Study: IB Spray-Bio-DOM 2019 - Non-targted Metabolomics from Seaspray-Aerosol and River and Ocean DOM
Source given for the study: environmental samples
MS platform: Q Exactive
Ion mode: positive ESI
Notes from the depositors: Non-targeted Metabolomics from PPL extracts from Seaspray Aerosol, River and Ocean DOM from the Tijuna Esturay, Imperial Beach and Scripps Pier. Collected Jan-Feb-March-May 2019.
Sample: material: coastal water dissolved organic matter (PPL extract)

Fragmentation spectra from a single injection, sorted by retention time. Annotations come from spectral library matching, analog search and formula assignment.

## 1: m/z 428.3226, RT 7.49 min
INTENSE [> 20 %]:
89.060 [C4H9O2+] 103.076 [C5H11O2+] 115.112 [C7H15O+] 133.086 [C6H13O3+] 159.138 [C9H19O2+] 177.113 [C8H17O4+]
MODERATE [5–20 %]:
87.044 [C4H7O2+] 101.060 [C5H9O2+] 117.055 [C5H9O3+] 131.107 [C7H15O2+] 147.102 [C7H15O3+] 191.128 [C9H19O4+] 297.191 [C13H29O7+ (C7H17NO lost)] 411.296 [C20H43O8+ (NH3 lost)]
What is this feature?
Likely formula C20H42O8 ([M+NH4]+, ion C20H46NO8+).
Candidates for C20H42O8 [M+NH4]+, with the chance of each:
- CCC(C)COCCOCCOCCOCCOCCOCCOCCOC (0.07)
- CCCCCOCCOCCOCCOCCOCCOCCOCCOC (0.06)
- something else (0.87)

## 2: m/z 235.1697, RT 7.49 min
INTENSE [> 20 %]:
95.086 [C7H11+ (C8H12O2 lost)] 107.086 [C8H11+ (C7H12O2 lost)] 109.101 [C8H13+ (C7H10O2 lost)] 117.055 119.086 [C9H11+ (C6H12O2 lost)] 133.101 [C10H13+ (C5H10O2 lost)] 157.065 161.133 [C12H17+ (C3H6O2 lost)] 175.076 175.112 [C12H15O+ (C3H8O lost)] 189.128 [C13H17O+ (C2H6O lost)] 189.164 [C14H21+ (CH2O2 lost)] 203.070 235.169 [C15H23O2+ (precursor)]
What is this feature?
Composition C15H23O2+; not identified further.

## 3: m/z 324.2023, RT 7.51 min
INTENSE [> 20 %]:
99.044 [C5H7O2+] 145.086 [C7H13O3+ (C7H17NO4 lost)]
MODERATE [5–20 %]:
87.044 [C4H7O2+]
Annotation?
Likely formula C14H26O7 ([M+NH4]+, ion C14H30NO7+).

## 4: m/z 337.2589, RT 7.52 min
INTENSE [> 20 %]:
81.070 [C6H9+] 87.081 [C5H11O+] 95.086 [C7H11+] 107.086 [C8H11+] 117.091 [C6H13O2+] 145.123 [C8H17O2+ (C9H20O4 lost)]
MODERATE [5–20 %]:
85.065 [C5H9O+] 93.070 [C7H9+] 105.070 [C8H9+] 109.101 [C8H13+] 119.086 [C9H11+] 133.101 [C10H13+] 273.185 319.191
What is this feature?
Likely formula C17H36O6 ([M+H]+, ion C17H37O6+).
Candidates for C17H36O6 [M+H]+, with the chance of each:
- CCOCC(C)OCC(C)OCC(C)OCC(C)OCC(C)O (0.34)
- CCOC(C)COC(C)COC(C)COC(C)COC(C)CO (0.13)
- something else (0.53)

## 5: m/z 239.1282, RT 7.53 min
INTENSE [> 20 %]:
95.086 [C7H11+ (C6H8O4 lost)] 105.034 [C7H5O+ (C6H14O3 lost)] 119.086 [C9H11+ (C4H8O4 lost)] 133.101 [C10H13+ (C3H6O4 lost)] 147.117 [C11H15+ (C2H4O4 lost)] 161.096 [C11H13O+ (C2H6O3 lost)] 161.133 [C12H17+ (CH2O4 lost)] 163.076 [C10H11O2+ (C3H8O2 lost)] 179.107 [C11H15O2+ (C2H4O2 lost)] 189.091 [C12H13O2+ (CH6O2 lost)] 193.122 [C12H17O2+ (CH2O2 lost)] 207.101 [C12H15O3+ (CH4O lost)] 221.154 239.127 [C13H19O4+ (precursor)]
Identity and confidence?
Likely formula C13H18O4 ([M+H]+, ion C13H19O4+). Class: Benzene and substituted derivatives.

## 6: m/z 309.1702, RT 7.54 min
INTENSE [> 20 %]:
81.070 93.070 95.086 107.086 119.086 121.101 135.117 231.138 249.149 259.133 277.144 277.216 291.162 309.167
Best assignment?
No annotation.

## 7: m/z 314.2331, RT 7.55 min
INTENSE [> 20 %]:
85.029 [C4H5O2+] 255.160 [C14H23O4+ (C3H9N lost)] 314.234 [C17H32NO4+ (precursor)]
MODERATE [5–20 %]:
99.044 [C5H7O2+] 153.128 [C10H17O+ (C7H15NO3 lost)] 157.050 [C7H9O4+ (C10H23N lost)]
Best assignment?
Lipid: CAR 10:1 (C17H31NO4, [M+H]+).

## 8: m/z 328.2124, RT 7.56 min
INTENSE [> 20 %]:
86.060 [C4H8NO+] 115.039 [C5H7O3+] 198.113 [C10H16NO3+ (C7H14O2 lost)] 230.139 [C11H20NO4+ (C6H10O lost)]
MODERATE [5–20 %]:
81.070 [C6H9+] 95.086 [C7H11+] 109.065 [C7H9O+] 116.107 [C6H14NO+] 137.060 [C8H9O2+ (C9H21NO3 lost)] 143.107 [C8H15O2+ (C9H15NO3 lost)] 275.165 [C17H23O3+ (2 H2O + NH3 lost)] 278.176 [C16H24NO3+ (CH6O2 lost)] 293.175 [C17H25O4+ (H2O + NH3 lost)] 296.186 [C16H26NO4+ (CH4O lost)]
Identity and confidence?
Composition C17H30NO5+; not identified further.

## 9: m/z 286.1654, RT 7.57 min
INTENSE [> 20 %]:
91.054 [C7H7+ (C7H17NO5 lost)] 117.055 [C5H9O3+ (C9H15NO2 lost)]
MODERATE [5–20 %]:
87.044 [C4H7O2+ (C10H17NO3 lost)] 183.175 [C12H23O+ (C2HNO4 lost)]
Which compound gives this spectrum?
Composition C14H24NO5+; not identified further.

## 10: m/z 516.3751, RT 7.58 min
INTENSE [> 20 %]:
89.060 [C4H9O2+] 103.076 [C5H11O2+] 115.112 [C7H15O+] 133.086 [C6H13O3+] 159.138 [C9H19O2+] 177.113 [C8H17O4+]
MODERATE [5–20 %]:
87.044 [C4H7O2+] 117.091 [C6H13O2+] 131.071 [C6H11O3+] 164.071 [C9H10NO2+] 221.139 [C10H21O5+]
FAINT [≤ 5 %]:
113.060 [C6H9O2+] 115.076 [C6H11O2+] 327.202 [C14H31O8+ (C10H23NO2 lost)]
Annotation?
Likely formula C24H50O10 ([M+NH4]+, ion C24H54NO10+).

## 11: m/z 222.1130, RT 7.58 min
INTENSE [> 20 %]:
115.076 [C6H11O2+ (C6H5NO lost)] 120.081 [C8H10N+ (C4H6O3 lost)] 122.060 [C7H8NO+ (C5H8O2 lost)] 162.092 [C10H12NO+ (C2H4O2 lost)] 194.118 [C11H16NO2+ (CO lost)]
MODERATE [5–20 %]:
94.065 [C6H8N+ (C6H8O3 lost)] 134.097 [C9H12N+ (C3H4O3 lost)] 148.076 [C9H10NO+ (C3H6O2 lost)] 222.113 [C12H16NO3+ (precursor)]
FAINT [≤ 5 %]:
83.049 [C5H7O+ (C7H9NO2 lost)]
Annotation?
Composition C12H16NO3+; not identified further.

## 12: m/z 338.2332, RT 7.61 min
INTENSE [> 20 %]:
85.029 [C4H5O2+] 117.055 [C5H9O3+] 279.160 [C16H23O4+ (C3H9N lost)] 338.234 [C19H32NO4+ (precursor)]
MODERATE [5–20 %]:
79.055 [C6H7+] 93.070 [C7H9+] 149.133 [C11H17+ (C8H15NO4 lost)] 177.128 [C12H17O+ (C7H15NO3 lost)]
FAINT [≤ 5 %]:
81.070 [C6H9+] 107.086 [C8H11+] 131.071 [C6H11O3+]
Annotation?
acylcarnitine; CAR 12:3; C19H31NO4; [M+H]+.

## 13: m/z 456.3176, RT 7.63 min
INTENSE [> 20 %]:
117.055 [C5H9O3+] 131.071 [C6H11O3+] 145.086 [C7H13O3+]
MODERATE [5–20 %]:
83.086 [C6H11+] 87.044 [C4H7O2+] 89.060 [C4H9O2+] 117.091 [C6H13O2+] 133.086 [C6H13O3+] 189.113 [C9H17O4+]
FAINT [≤ 5 %]:
103.076 [C5H11O2+] 129.091 [C7H13O2+] 175.133 [C9H19O3+]
What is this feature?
Likely formula C21H42O9 ([M+NH4]+, ion C21H46NO9+).
Candidates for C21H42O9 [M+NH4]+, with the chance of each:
- CCCCOCCOCCOCCOCCOCCOCCOCCC(=O)OCC (0.32)
- CCC(C)COCCOCCOCCOCCOCCOCCOCCC(=O)OC (0.05)
- CCCCCOCCOCCOCCOCCOCCOCCOCCC(=O)OC (0.05)
- something else (0.58)

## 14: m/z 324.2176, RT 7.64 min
INTENSE [> 20 %]:
99.044 [C5H7O2+] 145.086 [C7H13O3+ (C11H17NO lost)]
MODERATE [5–20 %]:
324.220 [C18H30NO4+ (precursor)]
FAINT [≤ 5 %]:
87.044 [C4H7O2+] 307.156
Which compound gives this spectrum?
Composition C18H30NO4+; not identified further.

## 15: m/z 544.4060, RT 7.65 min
INTENSE [> 20 %]:
89.060 [C4H9O2+] 103.076 [C5H11O2+] 115.076 [C6H11O2+] 117.091 [C6H13O2+] 131.071 [C6H11O3+] 145.086 [C7H13O3+] 161.118 [C8H17O3+] 175.133 [C9H19O3+]
MODERATE [5–20 %]:
87.044 [C4H7O2+] 101.060 [C5H9O2+] 117.055 [C5H9O3+] 133.086 [C6H13O3+] 219.160 [C11H23O4+] 233.175 [C12H25O4+]
Best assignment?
Likely formula C26H54O10 ([M+NH4]+, ion C26H58NO10+).

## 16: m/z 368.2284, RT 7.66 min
INTENSE [> 20 %]:
131.071 [C6H11O3+] 145.086 [C7H13O3+]
MODERATE [5–20 %]:
87.044 [C4H7O2+]
FAINT [≤ 5 %]:
333.207
What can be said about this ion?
Ion formula probably C16H34NO8+.

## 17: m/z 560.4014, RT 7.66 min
INTENSE [> 20 %]:
89.060 [C4H9O2+] 103.076 [C5H11O2+] 115.112 [C7H15O+] 133.086 [C6H13O3+] 159.138 [C9H19O2+] 177.113 [C8H17O4+]
MODERATE [5–20 %]:
87.044 [C4H7O2+] 113.060 [C6H9O2+] 117.091 [C6H13O2+] 121.065 [C8H9O+] 131.071 [C6H11O3+]
FAINT [≤ 5 %]:
147.102 [C7H15O3+] 175.097 [C8H15O4+] 221.138 [C10H21O5+]
What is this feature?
Likely formula C26H54O11 ([M+NH4]+, ion C26H58NO11+).

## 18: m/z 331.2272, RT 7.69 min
INTENSE [> 20 %]:
121.065 [C8H9O+] 135.081 [C9H11O+ (C12H20O2 lost)] 135.117 [C10H15+ (C11H16O3 lost)] 147.081 [C10H11O+ (C11H20O2 lost)] 147.117 [C11H15+ (C10H16O3 lost)] 161.133 [C12H17+ (C9H14O3 lost)] 173.097 [C12H13O+ (C9H18O2 lost)] 269.191 [C19H25O+ (C2H6O2 lost)] 295.206 [C21H27O+ (2 H2O lost)]
MODERATE [5–20 %]:
93.070 [C7H9+] 95.086 [C7H11+] 107.086 [C8H11+] 119.086 [C9H11+] 149.133 [C11H17+ (C10H14O3 lost)]
What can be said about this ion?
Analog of Boldenone (CC12C=CC(=O)C=C1CCC1C2CCC2(C)C(O)CCC12); mass difference +44.0262, +C2H4O. Formula C21H30O3, [M+H]+. Treat the relationship as a lead only.

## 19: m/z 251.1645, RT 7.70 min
INTENSE [> 20 %]:
95.086 [C7H11+ (C8H12O3 lost)] 107.086 [C8H11+ (C7H12O3 lost)] 109.101 [C8H13+ (C7H10O3 lost)] 119.086 [C9H11+ (C6H12O3 lost)] 131.086 [C10H11+ (C5H12O3 lost)] 145.102 [C11H13+ (C4H10O3 lost)] 159.117 [C12H15+ (C3H8O3 lost)] 173.133 [C13H17+ (C2H6O3 lost)] 177.128 [C12H17O+ (C3H6O2 lost)] 191.143 [C13H19O+ (C2H4O2 lost)] 219.066 219.138 [C14H19O2+ (CH4O lost)] 233.154 [C15H21O2+ (H2O lost)] 251.165 [C15H23O3+ (precursor)]
What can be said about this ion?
Likely formula C15H22O3 ([M+H]+, ion C15H23O3+).

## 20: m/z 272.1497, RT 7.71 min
INTENSE [> 20 %]:
117.055 [C5H9O3+ (C8H13NO2 lost)]
MODERATE [5–20 %]:
121.065 [C8H9O+ (C5H13NO4 lost)] 133.065 [C9H9O+ (C4H13NO4 lost)] 149.097 [C10H13O+ (C3H9NO4 lost)] 177.091 [C11H13O2+ (C2H9NO3 lost)] 255.123 [C13H19O5+ (NH3 lost)]
FAINT [≤ 5 %]:
105.070 [C8H9+ (C5H13NO5 lost)] 135.081 [C9H11O+ (C4H11NO4 lost)] 142.159
What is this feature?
Likely formula C13H18O5 ([M+NH4]+, ion C13H22NO5+).

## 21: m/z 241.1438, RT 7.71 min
INTENSE [> 20 %]:
109.065 [C7H9O+ (C6H12O3 lost)] 121.101 [C9H13+ (C4H8O4 lost)] 123.081 [C8H11O+ (C5H10O3 lost)] 149.096 [C10H13O+ (C3H8O3 lost)] 163.112 [C11H15O+ (C2H6O3 lost)] 183.102 [C10H15O3+ (C3H6O lost)] 191.107 [C12H15O2+ (CH6O2 lost)]
MODERATE [5–20 %]:
127.076 [C7H11O2+ (C6H10O2 lost)] 135.117 [C10H15+ (C3H6O4 lost)] 141.091 [C8H13O2+ (C5H8O2 lost)] 145.101 [C11H13+ (C2H8O4 lost)] 173.096 [C12H13O+ (CH8O3 lost)] 181.123 [C11H17O2+ (C2H4O2 lost)] 223.133 [C13H19O3+ (H2O lost)]
Best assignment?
Composition C13H21O4+; not identified further.

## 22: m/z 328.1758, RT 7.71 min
INTENSE [> 20 %]:
86.060 115.039 [C5H7O3+] 117.055 [C5H9O3+] 191.107 [C12H15O2+ (C4H11NO4 lost)] 198.113 [C10H16NO3+ (C6H10O3 lost)] 230.139 [C11H20NO4+ (C5H6O2 lost)] 251.129 [C14H19O4+ (C2H7NO2 lost)] 293.139 [C16H21O5+ (H2O + NH3 lost)]
MODERATE [5–20 %]:
116.107 143.107 [C8H15O2+ (C8H11NO4 lost)] 161.096 [C11H13O+ (C5H13NO5 lost)] 163.039 [C9H7O3+ (C7H19NO3 lost)] 177.055 [C10H9O3+ (C6H17NO3 lost)] 221.045
Which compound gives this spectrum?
Composition C16H26NO6+; not identified further.

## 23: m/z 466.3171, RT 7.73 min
INTENSE [> 20 %]:
209.133 [C16H17+] 319.243 [C24H31+ (C2H13NO6 lost)] 337.253 [C24H33O+ (C2H11NO5 lost)] 412.286 [C26H38NO3+ (3 H2O lost)]
MODERATE [5–20 %]:
76.040 [C2H6NO2+] 158.081 [C7H12NO3+ (piece *C(C)CCC(=O)NCC(=O)O)] 159.117 [C12H15+] 199.148 [C15H19+] 211.148 [C16H19+] 213.164 [C16H21+] 225.164 [C17H21+] 227.144 [C16H19O+] 227.179 [C17H23+] 430.296 [C26H40NO4+ (2 H2O lost)]
Which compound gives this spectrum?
Neutral formula C26H43NO6 ([M+H]+); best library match glycocholic acid, SMILES CC(CCC(=O)NCC(=O)O)C1CCC2C3C(O)CC4CC(O)CCC4(C)C3CC(O)C12C.

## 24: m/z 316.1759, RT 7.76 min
INTENSE [> 20 %]:
117.055 [C5H9O3+ (C10H17NO3 lost)] 121.065 [C8H9O+ (C7H17NO5 lost)]
MODERATE [5–20 %]:
87.044 [C4H7O2+] 93.070 [C7H9+] 165.091 [C10H13O2+ (C5H13NO4 lost)]
FAINT [≤ 5 %]:
135.081 [C9H11O+ (C6H15NO5 lost)] 299.151
Which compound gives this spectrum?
Composition C15H26NO6+; not identified further.

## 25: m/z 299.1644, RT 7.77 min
INTENSE [> 20 %]:
107.086 [C8H11+ (C11H12O3 lost)] 117.055 [C5H9O3+ (C14H14 lost)] 133.101 [C10H13+ (C9H10O3 lost)] 159.081 [C11H11O+ (C8H12O2 lost)] 179.107 [C11H15O2+ (C8H8O lost)] 253.160 [C18H21O+ (CH2O2 lost)] 281.155 [C19H21O2+ (H2O lost)] 299.166 [C19H23O3+ (precursor)]
MODERATE [5–20 %]:
93.070 [C7H9+] 95.086 [C7H11+] 121.065 [C8H9O+ (C11H14O2 lost)] 133.065 [C9H9O+ (C10H14O2 lost)] 145.065 [C10H9O+ (C9H14O2 lost)] 161.096 [C11H13O+ (C8H10O2 lost)]
What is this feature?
Composition C19H23O3+; not identified further.

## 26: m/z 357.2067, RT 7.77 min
INTENSE [> 20 %]:
121.065 [C8H9O+] 135.081 [C9H11O+] 147.081 [C10H11O+] 173.097 [C12H13O+ (C10H16O3 lost)] 321.184 339.197 [C22H27O3+ (H2O lost)]
MODERATE [5–20 %]:
81.070 [C6H9+] 95.086 [C7H11+] 107.086 [C8H11+] 159.117 [C12H15+ (C10H14O4 lost)] 161.096 [C11H13O+ (C11H16O3 lost)] 187.112 [C13H15O+ (C9H14O3 lost)] 205.123 [C13H17O2+ (C9H12O2 lost)] 293.190 [C21H25O+ (CH2O2 + H2O lost)]
Best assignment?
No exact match. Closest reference: 17alpha-Ethinylestradiol-3-methylether, C#CC1(O)CCC2C3CCc4cc(OC)ccc4C3CCC21C ([M+H]+ 311.2006), shifted by +46.0055 (+CH2O2). So [M+H]+ of C22H28O4. The link is tentative.

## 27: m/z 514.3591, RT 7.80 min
INTENSE [> 20 %]:
131.071 [C6H11O3+]
MODERATE [5–20 %]:
103.076 [C5H11O2+] 117.055 [C5H9O3+] 117.091 [C6H13O2+]
FAINT [≤ 5 %]:
115.076 [C6H11O2+] 175.133 [C9H19O3+] 189.113 [C9H17O4+]
What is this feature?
Likely formula C24H48O10 ([M+NH4]+, ion C24H52NO10+).
Candidates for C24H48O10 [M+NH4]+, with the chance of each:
- CC(O)COC(C)COC(C)COC(C)COC(C)COC(C)COC(C)COC(C)C(=O)O (in silico) (0.13)
- CC(O)COC(C)COC(C)COC(C)COC(C)COC(C)COC(C)COCCC(=O)O (0.10)
- CC(O)COC(C)COC(C)COC(C)C(=O)OC(C)COC(C)COC(C)COC(C)CO (0.04)
- something else (0.73)

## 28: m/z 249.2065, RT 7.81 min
INTENSE [> 20 %]:
115.112 [C7H15O+ (C6H14O3 lost)] 117.091 [C6H13O2+ (C7H16O2 lost)] 173.154 [C10H21O2+ (C3H8O2 lost)] 189.090 189.128 203.143 231.102 231.138
MODERATE [5–20 %]:
81.070 [C6H9+ (C7H20O4 lost)] 119.086 [C9H11+ (C4H18O4 lost)] 133.101 [C10H13+ (C3H16O4 lost)] 147.117 [C11H15+ (C2H14O4 lost)] 161.133 [C12H17+ (CH12O4 lost)] 175.112
What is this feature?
Likely formula C13H28O4 ([M+H]+, ion C13H29O4+).

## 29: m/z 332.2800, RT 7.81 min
INTENSE [> 20 %]:
88.076 [C4H10NO+] 106.087 [C4H12NO2+] 314.270 [C18H36NO3+ (H2O lost)]
MODERATE [5–20 %]:
123.117 [C9H15+] 271.227 [C16H31O3+ (C2H7NO lost)] 303.233 332.280 [C18H38NO4+ (precursor)]
Best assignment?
Level 3: related to the [M+H]+ ion of a known compound, O=C(CCCCCCCCCO)N(CCO)CCO, with +C4H8 (+56.0626 Da). Formula C18H37NO4, [M+H]+. Treat the relationship as a lead only.

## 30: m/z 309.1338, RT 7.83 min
INTENSE [> 20 %]:
189.091 [C12H13O2+ (C4H8O4 lost)] 195.102 [C11H15O3+ (C5H6O3 lost)] 197.081 [C10H13O4+ (C6H8O2 lost)] 199.076 [C13H11O2+ (C3H10O4 lost)] 203.107 [C13H15O2+ (C3H6O4 lost)] 217.087 [C13H13O3+ (C3H8O3 lost)] 227.071 [C14H11O3+ (C2H10O3 lost)] 231.102 [C14H15O3+ (C2H6O3 lost)] 231.137 247.097 [C14H15O4+ (C2H6O2 lost)] 259.097 [C15H15O4+ (CH6O2 lost)] 263.128 [C15H19O4+ (CH2O2 lost)] 277.108 [C15H17O5+ (CH4O lost)] 291.123 [C16H19O5+ (H2O lost)]
Identity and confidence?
Likely formula C16H20O6 ([M+H]+, ion C16H21O6+).
Candidates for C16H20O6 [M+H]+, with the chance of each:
- COC1=C(OC)C(=O)C(CC=C(C)CCC(=O)O)=C(C)C1=O (0.10)
- COC1=C(OC)C(=O)C(CCC2(C)CCC(=O)O2)=C(C)C1=O (0.07)
- COCC12C(=O)C(OC)=CC(=O)C1CC=C(C)C2CC(=O)O (0.05)
- something else (0.78)
